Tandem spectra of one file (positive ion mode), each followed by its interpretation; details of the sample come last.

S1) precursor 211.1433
main peaks, above 10% of base peak: [81.045 [C4H5N2+], 82.052, 95.060 [C5H7N2+], 165.138 [C10H17N2+ (loss of CH2O2)], 193.133 [C11H17N2O+ (loss of H2O)], 211.144 [C11H19N2O2+ (precursor)]]
other peaks, below 10%: [96.068, 109.076 [C6H9N2+], 121.076, 122.085, 123.090, 137.107, 166.141, 194.136]
Interpretation: Ion C11H19N2O2+, likely [M+H]+ of C11H18N2O2; structure open. Class: Fatty Acyls. Estimated probability 0.99. Eluted at 161 s.
Structure candidates for C11H18N2O2 [M+H]+, most likely first: 8-(1H-imidazol-5-yl)octanoic acid, O=C(O)CCCCCCCc1cnc[nH]1, p=44%; none of these, p=56%

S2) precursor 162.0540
main peaks, above 10% of base peak: [89.038 [C7H5+ (loss of C2H3NO2)], 116.049 [C8H6N+ (loss of CH2O2)], 144.044 [C9H6NO+ (loss of H2O)], 162.054 [C9H8NO2+ (precursor)]]
other peaks, below 10%: [117.051, 134.059 [C8H8NO+ (loss of CO)], 145.047, 154.040]
Interpretation: The ion is C9H8NO2+. Estimated probability 1.00. Eluted at 163 s.

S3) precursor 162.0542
main peaks, above 10% of base peak: [89.038 [C7H5+ (loss of C2H3NO2)], 116.049 [C8H6N+ (loss of CH2O2)], 117.053, 144.043 [C9H6NO+ (loss of H2O)], 162.055 [C9H8NO2+ (precursor)]]
other peaks, below 10%: [106.065 [C7H8N+ (loss of C2O2)], 117.032, 134.060, 144.079, 145.047]
Interpretation: The ion is C9H8NO2+. Estimated probability 1.00. Eluted at 164 s.

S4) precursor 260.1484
main peaks, above 10% of base peak: [74.023 [C2H4NO2+], 81.070 [C6H9+], 83.086, 97.101 [C7H13+], 107.085 [C8H11+], 120.080 [C8H10N+], 123.117 [C9H15+], 125.095 [C8H13O+], 133.100, 138.127 [C9H16N+], 166.122 [C10H16NO+ (loss of C2H6O4)], 171.100 [C9H15O3+ (loss of C3H7NO2)], 184.133 [C10H18NO2+ (loss of C2H4O3)], 196.133 [C11H18NO2+ (loss of CH2O2 + H2O)]]
Interpretation: Ion C12H22NO5+, likely [M+H]+ of C12H21NO5; structure open. Estimated probability 0.88. Eluted at 166 s.

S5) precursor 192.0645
main peaks, above 10% of base peak: [128.049 [C9H6N+ (loss of CH2O2 + H2O)], 132.044 [C8H6NO+ (loss of C2H4O2)], 146.059 [C9H8NO+ (loss of CH2O2)]]
other peaks, below 10%: [91.055 [C7H7+], 117.057, 118.064 [C8H8N+ (loss of C2H2O3)], 129.050, 147.063]
Interpretation: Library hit: (2-oxo-2,3-dihydro-1H-indol-3-yl)acetic acid; C10H9NO3; [M+H]+; C(C(=O)O)C1C(=O)Nc2ccccc21. The isomer 2-oxo-1,2,3,4-tetrahydroquinoline-4-carboxylic acid (O=C1CC(C(=O)O)c2ccccc2N1) fits about as well. Belongs to Organoheterocyclic compounds / Indoles and derivatives. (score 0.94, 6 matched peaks). Eluted at 166 s.

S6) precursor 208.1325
main peaks, above 10% of base peak: [91.054 [C7H7+], 92.049 [C6H6N+], 93.057 [C6H7N+•], 106.065 [C7H8N+], 107.071, 120.079 [C8H10N+ (loss of C4H8O2)], 132.080 [C9H10N+ (loss of C3H8O2)], 133.087, 146.059 [C9H8NO+ (loss of C3H10O)], 150.127 [C10H16N+ (loss of C2H2O2)], 162.128 [C11H16N+ (loss of CH2O2)], 164.016, 190.121 [C12H16NO+ (loss of H2O)], 208.133 [C12H18NO2+ (precursor)]]
Interpretation: The ion is C12H18NO2+. Estimated probability 0.99. Eluted at 169 s.

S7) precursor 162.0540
main peaks, above 10% of base peak: [89.038 [C7H5+ (loss of C2H3NO2)], 116.049 [C8H6N+ (loss of CH2O2)], 144.044 [C9H6NO+ (loss of H2O)], 162.054 [C9H8NO2+ (precursor)]]
other peaks, below 10%: [117.052, 134.059, 145.047]
Interpretation: Ion C9H8NO2+, likely [M+H]+ of C9H7NO2; structure open. Estimated probability 0.99. Eluted at 170 s.
Structure candidates for C9H7NO2 [M+H]+, most likely first: 2,4-Quinolinediol, Oc1cc(O)c2ccccc2n1, p=11%; 2,8-Quinolinediol, O=c1ccc2cccc(O)c2[nH]1, p=6%; quinoline-2,6-diol, Oc1ccc2nc(O)ccc2c1, p=4%; 7-hydroxy-1H-quinolin-2-one, O=c1ccc2ccc(O)cc2[nH]1, p=4%; none of these, p=75%

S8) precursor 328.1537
main peaks, above 10% of base peak: [211.074 [C14H11O2+], 212.077, 225.090 [C15H13O2+], 237.089 [C16H13O2+ (loss of C3H9NO2)], 241.086 [C15H13O3+ (loss of C4H9NO)], 275.106 [C19H15O2+ (loss of 2 H2O + NH3)]]
other peaks, below 10%: [183.080 [C13H11O+], 223.075 [C15H11O2+], 247.111 [C18H15O+ (loss of CH7NO3)], 250.096, 257.095 [C19H13O+ (loss of H9NO3)], 276.109, 285.110 [C17H17O4+ (loss of C2H5N)], 293.115 [C19H17O3+ (loss of H2O + NH3)]]
Interpretation: The ion is C19H22NO4+. Estimated probability 0.97. Eluted at 171 s.

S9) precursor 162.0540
main peaks, above 10% of base peak: [89.038 [C7H5+ (loss of C2H3NO2)], 116.049 [C8H6N+ (loss of CH2O2)], 144.044 [C9H6NO+ (loss of H2O)], 162.054 [C9H8NO2+ (precursor)]]
other peaks, below 10%: [90.040, 117.052, 134.059, 145.047]
Interpretation: Ion C9H8NO2+, likely [M+H]+ of C9H7NO2; structure open. Estimated probability 0.98. Eluted at 172 s.
Structure candidates for C9H7NO2 [M+H]+, most likely first: 2,4-Quinolinediol, Oc1cc(O)c2ccccc2n1, p=11%; 2,8-Quinolinediol, O=c1ccc2cccc(O)c2[nH]1, p=6%; quinoline-2,6-diol, Oc1ccc2nc(O)ccc2c1, p=4%; 7-hydroxy-1H-quinolin-2-one, O=c1ccc2ccc(O)cc2[nH]1, p=4%; none of these, p=75%

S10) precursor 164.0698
main peaks, above 10% of base peak: [91.054 [C7H7+ (loss of C2H3NO2)], 94.065 [C6H8N+ (loss of C3H2O2)], 104.049 [C7H6N+ (loss of C2H4O2)], 117.057 [C8H7N+•], 118.065 [C8H8N+ (loss of CH2O2)], 119.048 [C8H7O+ (loss of CH3NO)], 122.059 [C7H8NO+ (loss of C2H2O)], 146.059 [C9H8NO+ (loss of H2O)], 164.070 [C9H10NO2+ (precursor)]]
other peaks, below 10%: [77.038 [C6H5+ (loss of C3H5NO2)], 93.057, 123.062, 128.048 [C9H6N+ (loss of 2 H2O)], 136.075 [C8H10NO+ (loss of CO)]]
Interpretation: The ion is C9H10NO2+. Estimated probability 1.00. Eluted at 181 s.

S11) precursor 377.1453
main peaks, above 10% of base peak: [172.086 [C10H10N3+], 243.087 [C12H11N4O2+ (*n1c2nc(=O)[nH]c(=O)c-2nc2cc(C)c(C)cc21)], 244.089, 377.146 [C17H21N4O6+ (precursor)]]
other peaks, below 10%: [137.059, 164.069, 173.089, 198.066 [C11H8N3O+], 200.082 [C11H10N3O+], 215.139, 216.075, 359.133 [C17H19N4O5+ (loss of H2O)]]
Interpretation: [M+H]+ of Riboflavin (C17H20N4O6); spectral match. Cc1cc2nc3c(=O)[nH]c(=O)nc-3n(CC(O)C(O)C(O)CO)c2cc1C. (Organoheterocyclic compounds / Pteridines and derivatives). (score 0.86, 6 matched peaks). Eluted at 182 s.

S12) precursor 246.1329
main peaks, above 10% of base peak: [79.055, 81.070 [C6H9+], 83.085 [C6H11+], 97.101 [C7H13+], 107.085 [C8H11+], 119.085 [C9H11+], 125.095 [C8H13O+], 135.079 [C9H11O+], 153.091 [C9H13O2+ (loss of C2H7NO3)], 168.137 [C10H18NO+ (loss of CH2O4)], 171.101 [C9H15O3+ (loss of C2H5NO2)], 182.116 [C10H16NO2+ (loss of CH2O2 + H2O)], 186.148, 189.111 [C9H17O4+ (loss of C2H3NO)]]
Interpretation: Ion C11H20NO5+, likely [M+H]+ of C11H19NO5; structure open. Class: Carboxylic acids and derivatives. Estimated probability 0.97. Eluted at 192 s.
Structure candidates for C11H19NO5 [M+H]+, most likely first: 9-(carboxymethylamino)-9-oxononanoic acid, O=C(O)CCCCCCCC(=O)NCC(=O)O (in silico), p=20%; none of these, p=80%

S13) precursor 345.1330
main peaks, above 10% of base peak: [183.080 [C13H11O+], 211.074 [C14H11O2+], 212.078, 225.090 [C15H13O2+], 245.095 [C18H13O+], 263.105 [C18H15O2+ (loss of CH6O4)]]
other peaks, below 10%: [155.084 [C12H11+], 165.069 [C13H9+], 207.079 [C15H11O+], 223.074 [C15H11O2+], 231.079 [C17H11O+], 249.090 [C17H13O2+ (loss of C2H8O4)], 273.091 [C19H13O2+ (loss of H8O4)], 291.100 [C19H15O3+ (loss of 3 H2O)]]
Interpretation: Ion C19H21O6+, likely [M+H]+ of C19H20O6; structure open. Estimated probability 0.97. Eluted at 198 s.
Structure candidates for C19H20O6 [M+H]+, most likely first: carpinontriol B, O=C1CCc2ccc(O)c(c2)-c2cc(ccc2O)CC(O)C(O)C1O, p=14%; Carpinontriol A, O=C1CC(O)C(O)Cc2ccc(O)c(c2)-c2cc(ccc2O)CC1O, p=11%; O=C1CC(O)Cc2ccc(O)c(c2)-c2cc(ccc2O)CC(O)C1O, p=5%; none of these, p=70%

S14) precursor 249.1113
main peaks, above 10% of base peak: [128.061 [C10H8+•], 129.069 [C10H9+], 131.085 [C10H11+], 141.069 [C11H9+], 142.076 [C11H10+•], 144.056 [C10H8O+•], 157.064 [C11H9O+ (loss of C3H8O3)], 159.079 [C11H11O+ (loss of C3H6O3)], 170.072 [C12H10O+•], 187.074 [C12H11O2+ (loss of C2H6O2)], 203.069 [C12H11O3+ (loss of C2H6O)], 204.077 [C12H12O3+•], 206.153, 249.111 [C14H17O4+ (precursor)]]
Interpretation: The ion is C14H17O4+. Estimated probability 1.00. Eluted at 209 s.

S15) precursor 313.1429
main peaks, above 10% of base peak: [211.074 [C14H11O2+], 219.081, 221.094 [C16H13O+ (loss of C3H8O3)], 223.075 [C15H11O2+ (loss of C4H10O2)], 225.089 [C15H13O2+ (loss of C4H8O2)], 231.082, 231.116 [C18H15+ (loss of CH6O4)], 236.083 [C16H12O2+•], 237.090 [C16H13O2+ (loss of C3H8O2)], 244.086, 249.091 [C17H13O2+ (loss of C2H8O2)], 249.126 [C18H17O+ (loss of CH2O2 + H2O)], 259.110 [C19H15O+ (loss of 3 H2O)], 277.121 [C19H17O2+ (loss of 2 H2O)]]
Interpretation: The ion is C19H21O4+. Estimated probability 0.96. Eluted at 210 s.

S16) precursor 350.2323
main peaks, above 10% of base peak: [179.106 [C11H15O2+], 215.142 [C15H19O+], 227.143, 231.137 [C15H19O2+], 245.153 [C16H21O2+], 251.180, 269.189 [C19H25O+ (loss of CH7NO3)], 277.142 [C16H21O4+ (loss of C4H11N)], 287.200 [C19H27O2+ (loss of CH5NO2)], 315.194 [C20H27O3+ (loss of H2O + NH3)], 316.198, 332.221 [C20H30NO3+ (loss of H2O)], 333.205 [C20H29O4+ (loss of NH3)], 334.206]
Interpretation: The ion is C20H32NO4+. Estimated probability 1.00. Eluted at 217 s.

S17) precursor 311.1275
main peaks, above 10% of base peak: [191.085 [C15H11+], 199.074 [C13H11O2+], 209.095 [C15H13O+], 211.075 [C14H11O2+], 219.080 [C16H11O+ (loss of C3H8O3)], 237.090 [C16H13O2+ (loss of C3H6O2)], 238.093, 241.086, 275.105 [C19H15O2+ (loss of 2 H2O)]]
other peaks, below 10%: [181.063, 181.100 [C14H13+], 183.079 [C13H11O+], 194.071, 195.080 [C14H11O+]]
Interpretation: The ion is C19H19O4+. Estimated probability 0.92. Eluted at 218 s.

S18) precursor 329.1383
main peaks, above 10% of base peak: [199.075 [C13H11O2+], 209.096 [C15H13O+], 211.074 [C14H11O2+], 219.079 [C16H11O+], 237.090 [C16H13O2+ (loss of C3H8O3)], 238.093, 241.086 [C15H13O3+ (loss of C4H8O2)], 275.106 [C19H15O2+ (loss of 3 H2O)]]
other peaks, below 10%: [191.084 [C15H11+], 195.079 [C14H11O+], 212.078, 223.074 [C15H11O2+], 249.090 [C17H13O2+ (loss of C2H8O3)], 257.095 [C19H13O+ (loss of H8O4)]]
Interpretation: Ion C19H21O5+, likely [M+H]+ of C19H20O5; structure open. Estimated probability 0.93. Eluted at 218 s.
Structure candidates for C19H20O5 [M+H]+, most likely first: O=C1CCc2ccc(O)c(c2)-c2cc(ccc2O)CC(O)C(O)C1, p=12%; Casuarinondiol, O=C1CCC(O)Cc2ccc(O)c(c2)-c2cc(ccc2O)CC1O, p=8%; O=C1CCc2ccc(O)c(c2)-c2cc(ccc2O)CC(O)CC1O, p=6%; none of these, p=74%

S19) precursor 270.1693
main peaks, above 10% of base peak: [79.054 [C6H7+], 91.054 [C7H7+], 93.070 [C7H9+], 97.064 [C6H9O+], 105.069 [C8H9+], 107.085 [C8H11+], 117.069 [C9H9+], 133.100, 135.116 [C10H15+], 149.132 [C11H17+], 151.111 [C10H15O+], 153.126 [C10H17O+], 159.116 [C12H15+], 177.127 [C12H17O+ (loss of C2H7NO3)]]
Interpretation: Ion C14H24NO4+, likely [M+H]+ of C14H23NO4; structure open. Class: Carboxylic acids and derivatives. Estimated probability 0.96. Eluted at 225 s.
Structure candidates for C14H23NO4 [M+H]+, most likely first: CCCCCC1C(=O)CCC1CC(=O)NCC(=O)O (in silico), p=12%; none of these, p=88%

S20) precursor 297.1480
main peaks, above 10% of base peak: [183.079 [C13H11O+], 191.085 [C15H11+], 195.079 [C14H11O+], 199.074 [C13H11O2+ (loss of C6H10O)], 209.094 [C15H13O+ (loss of C4H8O2)], 211.074 [C14H11O2+ (loss of C5H10O)], 219.079 [C16H11O+ (loss of C3H10O2)], 223.075 [C15H11O2+ (loss of C4H10O)], 223.110 [C16H15O+ (loss of C3H6O2)], 233.095 [C17H13O+ (loss of C2H8O2)], 237.090 [C16H13O2+ (loss of C3H8O)], 238.095, 261.127 [C19H17O+ (loss of 2 H2O)], 279.137 [C19H19O2+ (loss of H2O)]]
Interpretation: The ion is C19H21O3+. Estimated probability 1.00. Eluted at 230 s.

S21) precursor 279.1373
main peaks, above 10% of base peak: [191.085 [C15H11+ (loss of C4H8O2)], 205.100 [C16H13+ (loss of C3H6O2)], 209.095 [C15H13O+ (loss of C4H6O)], 211.074 [C14H11O2+ (loss of C5H8)], 219.080 [C16H11O+ (loss of C3H8O)], 220.087 [C16H12O+•], 223.075 [C15H11O2+ (loss of C4H8)], 233.095 [C17H13O+ (loss of C2H6O)], 234.147, 237.090 [C16H13O2+ (loss of C3H6)], 238.096, 251.106 [C17H15O2+ (loss of C2H4)], 261.126 [C19H17O+ (loss of H2O)], 279.137 [C19H19O2+ (precursor)]]
Interpretation: The ion is C19H19O2+. Estimated probability 1.00. May be an in-source fragment of S20. Eluted at 230 s.

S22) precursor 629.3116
main peaks, above 10% of base peak: [211.075 [C14H11O2+], 223.074 [C15H11O2+], 237.091 [C16H13O2+], 261.126 [C19H17O+], 279.137 [C19H19O2+], 280.141, 297.148 [C19H21O3+]]
other peaks, below 10%: [223.111 [C16H15O+], 225.089 [C15H13O2+], 238.094, 251.106 [C17H15O2+], 251.141 [C18H19O+], 262.130, 298.151]
Interpretation: The ion is C38H45O8+. Estimated probability 0.99. Eluted at 231 s.

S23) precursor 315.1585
main peaks, above 10% of base peak: [133.100, 149.095 [C10H13O+], 181.100 [C14H13+], 183.115 [C14H15+], 195.115, 197.132 [C15H17+], 211.074 [C14H11O2+], 215.145, 225.092, 233.092, 237.089 [C16H13O2+ (loss of C3H10O2)], 237.162 [C18H21+ (loss of CH2O4)], 238.167, 283.168]
Interpretation: The ion is C19H23O4+. Estimated probability 0.97. Eluted at 231 s.

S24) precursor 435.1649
main peaks, above 10% of base peak: [167.069 [C9H11O3+], 181.049 [C9H9O4+], 182.052, 233.080 [C13H13O4+]]
other peaks, below 10%: [107.049 [C7H7O+], 153.054 [C8H9O3+], 168.073, 173.059 [C11H9O2+], 187.076, 201.054 [C12H9O3+], 205.085 [C12H13O3+], 221.080 [C12H13O4+], 355.116 [C20H19O6+ (loss of C2H8O3)], 417.152 [C22H25O8+ (loss of H2O)]]
Interpretation: Ion C22H27O9+, likely [M+H]+ of C22H26O9; structure open. Class: Furanoid lignans. Estimated probability 0.97. Eluted at 232 s.
Structure candidates for C22H26O9 [M+H]+, most likely first: Ciwujiatone, COc1cc(C(=O)C2COC(c3cc(OC)c(O)c(OC)c3)C2CO)cc(OC)c1O, p=45%; COc1cc(C2OCC3C2COC3(O)c2cc(OC)c(O)c(OC)c2)cc(OC)c1O (in silico), p=3%; none of these, p=52%

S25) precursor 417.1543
main peaks, above 10% of base peak: [167.069 [C9H11O3+], 173.059 [C11H9O2+], 181.049 [C9H9O4+]]
other peaks, below 10%: [123.044, 145.064 [C10H9O+], 168.073, 174.062, 182.051, 198.147, 205.085 [C12H13O3+], 233.080 [C13H13O4+], 235.096, 387.142 [C21H23O7+ (loss of CH2O)], 417.152 [C22H25O8+ (precursor)]]
Interpretation: The ion is C22H25O8+. Class: Furanoid lignans. Estimated probability 0.99. Eluted at 234 s.
Structure candidates for C22H26O9 [M+H-H2O]+, most likely first: Ciwujiatone, COc1cc(C(=O)C2COC(c3cc(OC)c(O)c(OC)c3)C2CO)cc(OC)c1O, p=34%; none of these, p=66%

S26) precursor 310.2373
main peaks, above 10% of base peak: [124.111 [C8H14N+], 275.211, 292.227 [C18H30NO2+ (loss of H2O)], 293.222, 294.241, 308.219, 310.236 [C18H32NO3+ (precursor)]]
other peaks, below 10%: [79.054 [C6H7+], 81.070 [C6H9+], 105.070 [C8H9+], 107.086, 145.101 [C11H13+], 163.120, 290.211]
Interpretation: Best ion formula, uncertain: C18H32NO3+. Estimated probability 0.80. Eluted at 237 s.

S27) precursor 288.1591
main peaks, above 10% of base peak: [120.044 [C7H6NO+], 160.075 [C10H10NO+], 172.075 [C11H10NO+], 186.090 [C12H12NO+], 288.159 [C17H22NO3+ (precursor)]]
other peaks, below 10%: [107.084 [C8H11+], 132.079 [C9H10N+], 144.079, 146.095, 161.078, 170.097, 173.081, 224.142 [C16H18N+ (loss of CH2O2 + H2O)], 242.154 [C16H20NO+ (loss of CH2O2)]]
Interpretation: Ion C17H22NO3+, likely [M+H]+ of C17H21NO3; structure open. Estimated probability 0.84. Eluted at 244 s.

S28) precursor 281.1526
main peaks, above 10% of base peak: [105.069 [C8H9+], 107.048 [C7H7O+], 133.064 [C9H9O+], 147.079 [C10H11O+]]
other peaks, below 10%: [108.052, 119.085 [C9H11+], 121.064 [C8H9O+], 126.020, 132.057, 145.064 [C10H9O+], 161.095 [C11H13O+], 187.110, 263.210, 279.156]
Interpretation: The ion is C19H21O2+. Estimated probability 0.98. Eluted at 246 s.

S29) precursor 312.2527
main peaks, above 10% of base peak: [211.075, 276.232 [C18H30NO+ (loss of 2 H2O)], 294.242 [C18H32NO2+ (loss of H2O)], 295.245, 312.252 [C18H34NO3+ (precursor)]]
other peaks, below 10%: [80.049 [C5H6N+], 152.143 [C10H18N+], 164.143 [C11H18N+], 192.137, 196.132, 210.149, 258.220, 277.234, 310.236]
Interpretation: Ion C18H34NO3+, likely [M+H]+ of C18H33NO3; structure open. Estimated probability 0.91. Eluted at 248 s.

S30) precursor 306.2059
main peaks, above 10% of base peak: [122.060 [C7H8NO+], 123.067 [C7H9NO+•], 136.074 [C8H10NO+], 178.122 [C11H16NO+], 179.129 [C11H17NO+•], 272.201, 288.194 [C18H26NO2+ (loss of H2O)], 290.211, 306.206 [C18H28NO3+ (precursor)]]
other peaks, below 10%: [160.111 [C11H14N+], 192.138, 204.136, 289.197, 291.210]
Interpretation: The ion is C18H28NO3+. Estimated probability 0.99. Eluted at 248 s.

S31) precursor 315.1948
main peaks, above 10% of base peak: [107.049 [C7H7O+], 133.064 [C9H9O+], 147.080 [C10H11O+], 149.095 [C10H13O+], 159.080 [C11H11O+], 171.080 [C12H11O+], 175.111 [C12H15O+], 185.095 [C13H13O+], 189.127 [C13H17O+], 199.111 [C14H15O+], 213.127 [C15H17O+], 227.142 [C16H19O+ (loss of C4H8O2)], 269.189 [C19H25O+ (loss of CH2O2)], 270.193]
Interpretation: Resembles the [M+H-H2O]+ spectrum of 9-hydroxy-1,4a-dimethyl-7-propan-2-yl-2,3,4,9,10,10a-hexahydrophenanthrene-1-carboxylic acid (CC(C)c1ccc2c(c1)C(O)CC1C(C)(C(=O)O)CCCC21C, m/z 299.2006); the precursor differs by +O. That gives C20H27O3+. Probably an extra oxygen (hydroxylated or oxidized form); the site is not known. Eluted at 250 s.

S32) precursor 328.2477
main peaks, above 10% of base peak: [81.070 [C6H9+], 91.054 [C7H7+], 93.070 [C7H9+], 99.080 [C6H11O+], 107.085 [C8H11+], 125.096 [C8H13O+], 142.122 [C8H16NO+], 154.122 [C9H16NO+], 172.133 [C9H18NO2+], 196.132 [C11H18NO2+], 290.232, 308.239, 314.173, 326.267]
Interpretation: Ion C18H34NO4+, likely [M+H]+ of C18H33NO4; structure open. Estimated probability 0.70. Eluted at 250 s.

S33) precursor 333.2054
main peaks, above 10% of base peak: [147.080 [C10H11O+], 149.095 [C10H13O+], 171.079 [C12H11O+], 185.130, 197.131 [C15H17+], 199.148 [C15H19+], 211.147 [C16H19+], 213.126 [C15H17O+], 227.141 [C16H19O+], 231.137 [C15H19O2+], 269.188 [C19H25O+ (loss of CH2O2 + H2O)], 287.200 [C19H27O2+ (loss of CH2O2)], 315.194 [C20H27O3+ (loss of H2O)], 333.206 [C20H29O4+ (precursor)]]
Interpretation: The ion is C20H29O4+. Estimated probability 1.00. Eluted at 257 s.

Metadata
Species: Mus musculus
Instrument: maXis
Preparation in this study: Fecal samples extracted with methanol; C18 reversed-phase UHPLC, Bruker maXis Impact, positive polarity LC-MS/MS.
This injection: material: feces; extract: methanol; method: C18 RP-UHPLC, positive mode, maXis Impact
Project: SEED Mouse Fecal
